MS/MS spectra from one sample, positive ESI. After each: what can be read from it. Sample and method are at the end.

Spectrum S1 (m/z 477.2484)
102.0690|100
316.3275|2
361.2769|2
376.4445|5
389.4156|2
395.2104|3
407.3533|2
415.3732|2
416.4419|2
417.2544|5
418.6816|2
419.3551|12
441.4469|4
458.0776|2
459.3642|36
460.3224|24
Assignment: Ion C24H38NaO8+, likely [M+Na]+ of C24H38O8; structure open. Another ion of the same compound would help confirm this. Elutes at 280 s.

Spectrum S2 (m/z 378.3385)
100.1128|100 <C6H14N+>
121.1019|3
123.1178|3
141.1284|13 <C9H17O+>
183.1393|3
238.2182|7 <C15H28NO+>
251.2388|4
261.2234|3
279.2339|15 <C18H31O2+ loss of C6H13N>
296.2606|4 <C18H34NO2+ loss of C6H10>
378.3393|99 <precursor>
Assignment: The ion is C24H44NO2+. Elutes at 480 s.

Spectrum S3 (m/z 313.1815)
145.0657|1
159.0815|5 <C11H11O+>
185.0971|46 <C13H13O+>
197.0971|3 <C14H13O+>
201.1609|2
211.1125|2 <C15H15O+>
249.1665|1
252.1974|9
267.1757|11 <C19H23O+ loss of CH2O2>
295.1346|1
295.1716|1
313.1819|100 <precursor>
Assignment: The ion is C20H25O3+. Likely class: Prenol lipids. Elutes at 144 s.

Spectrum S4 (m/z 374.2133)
105.0704|100 <C8H9+>
166.0871|35 <C9H12NO2+>
192.1026|2
270.1503|42 <C17H20NO2+>
296.1660|4 <C19H22NO2+ loss of C6H6>
Assignment: The ion is C25H28NO2+. Elutes at 416 s.

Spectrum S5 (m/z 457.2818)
101.0603|29 <C5H9O2+>
101.0967|5 <C6H13O+>
111.0447|85 <C6H7O2+>
127.0761|2
129.0554|100 <C6H9O3+>
141.0919|20 <C8H13O2+>
147.0661|28 <C6H11O4+>
147.1178|4 <C11H15+>
175.1128|5 <C12H15O+>
193.1235|12 <C12H17O2+>
211.1342|91 <C12H19O3+>
221.0824|2
229.1449|55 <C12H21O4+>
247.1554|2
311.2231|2
321.1716|3
329.2343|4
339.1823|10 <C18H27O6+>
357.1925|2
421.2611|3
439.2712|5 <C24H39O7+ loss of H2O>
457.2827|2 <precursor>
Assignment: Ion formula probably C24H41O8+. Elutes at 289 s.

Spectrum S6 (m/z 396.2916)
100.1126|4
187.1128|100 <C13H15O+>
227.1446|3
269.1916|23 <C19H25O+>
396.2920|36 <precursor>
Assignment: The ion is C26H38NO2+. Likely class: Prenol lipids. Elutes at 404 s.

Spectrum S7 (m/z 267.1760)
101.0601|1
107.0498|5 <C7H7O+>
197.0965|1
197.1343|2 <C15H17+ loss of C4H6O>
224.1215|1
225.1287|44 <C16H17O+ loss of C3H6>
267.1760|100 <precursor>
Assignment: The ion is C19H23O+. Elutes at 260 s.

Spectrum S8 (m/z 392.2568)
207.1141|5 <C11H15N2O2+>
290.1869|2
308.1985|100 <C16H26N3O3+ loss of C5H8O>
374.2456|37 <C21H32N3O3+ loss of H2O>
392.2570|22 <precursor>
Assignment: Ion C21H34N3O4+, likely [M+H]+ of C21H33N3O4; structure open. Likely class: Benzene and substituted derivatives. Elutes at 286 s.
Candidates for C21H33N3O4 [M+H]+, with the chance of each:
  CC(C)(C)C(=O)Nc1cc(NC(=O)C(C)(C)C)c(O)c(NC(=O)C(C)(C)C)c1 (in silico), p=0.04
  CC(C)CC(=O)Nc1cc(NC(=O)CC(C)C)c(O)c(NC(=O)CC(C)C)c1 (in silico), p=0.04
  CCCCC(=O)Nc1cc(NC(=O)CCCC)c(O)c(NC(=O)CCCC)c1 (in silico), p=0.03
  other, p=0.89

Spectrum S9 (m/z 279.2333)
93.0699|2 <C7H9+>
95.0861|15 <C7H11+>
97.1015|2 <C7H13+>
105.0706|3 <C8H9+>
107.0863|4 <C8H11+>
109.1019|11 <C8H13+>
113.0967|7 <C7H13O+>
121.1018|5 <C9H13+>
123.1177|7 <C9H15+>
133.1022|6 <C10H13+>
135.1178|7 <C10H15+>
137.1332|6 <C10H17+>
139.1120|2 <C9H15O+>
141.1279|6 <C9H17O+>
147.1175|2 <C11H15+>
149.0966|2 <C10H13O+>
149.1334|3 <C11H17+>
151.1493|3 <C11H19+>
153.0911|2 <C9H13O2+>
153.1284|6 <C10H17O+>
159.1171|2
161.1327|2 <C12H17+>
163.1123|2 <C11H15O+>
163.1490|3 <C12H19+>
173.1330|2
177.1275|2 <C12H17O+>
181.1238|2 <C11H17O2+ loss of C7H14>
183.1393|4 <C11H19O2+ loss of C7H12>
195.1393|4 <C12H19O2+ loss of C6H12>
209.1549|3 <C13H21O2+ loss of C5H10>
219.2127|4 <C16H27+ loss of C2H4O2>
223.1706|2 <C14H23O2+ loss of C4H8>
233.2270|4 <C17H29+ loss of CH2O2>
243.2124|4 <C18H27+ loss of 2 H2O>
261.2227|17 <C18H29O+ loss of H2O>
279.2335|100 <precursor>
Assignment: The ion is C18H31O2+. Elutes at 305 s.

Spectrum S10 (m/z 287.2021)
171.0810|3 <C12H11O+>
177.0686|2
213.1285|15 <C15H17O+ loss of C4H10O>
226.1361|1
227.1443|24 <C16H19O+ loss of C3H8O>
245.1559|1
251.1817|1 <C19H23+ loss of 2 H2O>
269.1916|26 <C19H25O+ loss of H2O>
287.2022|100 <precursor>
Assignment: Ion C19H27O2+, likely [M+H]+ of C19H26O2; structure open. Likely class: Prenol lipids. Elutes at 312 s.
Candidates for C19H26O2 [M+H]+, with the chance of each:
  19-Nor-4-hydroxyabieta-8,11,13-trien-7-one, CC(C)c1ccc2c(c1)C(=O)CC1C(C)(O)CCCC21C, p=0.40
  1,12-dihydroxy-20-norabieta-5(10),8,11,13-tetraene, CC(C)c1cc2c(cc1O)C1=C(CC2)C(C)(C)CCC1O, p=0.10
  COc1cc2c(cc1C(C)C)C=C1C(C)(O)CCCC12C, p=0.06
  other, p=0.44

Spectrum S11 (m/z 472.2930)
101.0601|11 <C5H9O2+>
101.0966|4 <C6H13O+>
111.0447|46 <C6H7O2+>
127.0400|8 <C6H7O3+>
129.0553|67 <C6H9O3+>
141.0914|10 <C8H13O2+>
144.0950|2
145.0501|11 <C6H9O4+>
145.1024|5 <C11H13+>
147.0661|28 <C6H11O4+>
173.0975|2
191.1074|15 <C12H15O2+>
193.1239|5 <C12H17O2+>
209.1184|21 <C12H17O3+>
211.1340|64 <C12H19O3+>
227.1292|21 <C12H19O4+>
229.1447|100 <C12H21O4+>
245.1393|3
247.1568|5
253.9763|2
254.9138|3
288.1735|2
308.7684|2
324.0092|4
325.8800|2
337.1675|5
339.1814|18 <C18H27O6+>
355.1753|2
357.1927|7 <C18H29O7+>
368.6833|2
383.0110|2
419.2431|5
432.8468|2
437.2571|12 <C24H37O7+ loss of H2O + NH3>
455.2633|10
Assignment: Ion C24H42NO8+, likely [M+NH4]+ of C24H38O8; structure open. Elutes at 278 s.

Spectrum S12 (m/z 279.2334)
90.9311|1
93.0708|1 <C7H9+>
95.0862|13 <C7H11+>
97.1018|1 <C7H13+>
99.0812|1 <C6H11O+>
107.0863|1 <C8H11+>
109.1019|9 <C8H13+>
113.0971|2 <C7H13O+>
121.1020|3 <C9H13+>
123.1177|6 <C9H15+>
133.1023|1 <C10H13+>
135.1179|3 <C10H15+>
137.1327|3 <C10H17+>
147.1184|2 <C11H15+>
149.0967|1 <C10H13O+>
149.1340|2 <C11H17+>
151.1496|2 <C11H19+>
153.1289|1 <C10H17O+>
161.1343|2 <C12H17+>
163.1498|1 <C12H19+>
165.1293|1 <C11H17O+>
167.1091|1
173.1336|1
181.1235|2 <C11H17O2+ loss of C7H14>
191.1446|1 <C13H19O+ loss of C5H12O>
209.1561|2
223.0765|6
223.1720|1
233.0609|2
233.2287|1 <C17H29+ loss of CH2O2>
242.7625|1
243.2135|2
251.0721|9
261.1889|1
261.2226|7 <C18H29O+ loss of H2O>
279.2336|100 <precursor>
Assignment: The ion is C18H31O2+. Elutes at 283 s.

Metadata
Organism or sample type: Homo sapiens
MS platform: LTQ Orbitrap Velos
Study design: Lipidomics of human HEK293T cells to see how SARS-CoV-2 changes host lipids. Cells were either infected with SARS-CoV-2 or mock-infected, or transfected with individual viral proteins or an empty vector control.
Treatment: viral protein NSP9 plasmid
Strain: HEK293T
Material: cells
Time: 48 h
Study: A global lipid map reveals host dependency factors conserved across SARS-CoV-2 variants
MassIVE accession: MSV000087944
